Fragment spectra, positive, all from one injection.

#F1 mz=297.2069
57.070 100 C4H9+
109.101 12 C8H13+
67.054 11 C5H7+
93.070 6 C7H9+
171.102 6 C9H15O3+
79.054 5 C6H7+
127.112 5 C8H15O+
81.070 4
153.091 3
Call: Ion C17H29O4+, likely [M+H]+ of C17H28O4; structure open. Retention 8.5 min.

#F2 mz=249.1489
83.049 100 C5H7O+
81.070 41 C6H9+
55.054 36 C4H7+
133.101 35 C10H13+
67.054 29 C5H7+
151.112 28 C10H15O+
99.044 25 C5H7O2+
127.039 20 C6H7O3+
109.101 18 C8H13+
79.054 17 C6H7+
Call: Composition C15H21O3+; not identified further. Retention 8.6 min.

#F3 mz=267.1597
81.070 100 C6H9+
71.049 52 C4H7O+
151.112 52 C10H15O+
67.054 47 C5H7+
133.101 45 C10H13+
83.049 40 C5H7O+
197.117 37
79.054 33 C6H7+
93.070 31 C7H9+
91.054 24 C7H7+
Call: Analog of Jasmonic acid (CCC=CCC1C(=O)CCC1CC(=O)O); mass difference +56.0262, +C3H4O. Ion C15H23O4+, neutral C15H22O4. The link is tentative. Retention 8.6 min.

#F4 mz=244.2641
62.060 100 C2H8NO+
57.070 94 C4H9+
244.264 56 C15H34NO+ (precursor)
71.085 28 C5H11+
69.070 15 C5H9+
85.101 11 C6H13+
160.076 8
188.071 8
130.065 7
Call: Ion C15H34NO+, likely [M+H]+ of C15H33NO; structure open. Retention 8.6 min.
Ranked candidates for C15H33NO [M+H]+: 2-(tridecan-2-ylamino)ethanol, CCCCCCCCCCCC(C)NCCO 15%; something else 85%

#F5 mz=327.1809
95.085 100 C7H11+
81.070 56 C6H9+
71.049 56 C4H7O+
197.154 46 C12H21O2+
161.133 45 C12H17+
215.165 39 C12H23O3+
151.148 37 C11H19+
109.101 29 C8H13+
67.054 26 C5H7+
69.070 23 C5H9+
Call: Composition C17H27O6+; not identified further. Retention 8.7 min.

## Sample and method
Sample origin: Streptomyces coelicolor
MS platform: Orbitrap ID-X
Study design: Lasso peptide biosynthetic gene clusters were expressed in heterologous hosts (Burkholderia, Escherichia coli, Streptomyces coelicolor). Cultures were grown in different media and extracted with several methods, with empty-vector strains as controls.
Extract: ethyl acetate
Method: Orbitrap ID-X LC-MS/MS
Data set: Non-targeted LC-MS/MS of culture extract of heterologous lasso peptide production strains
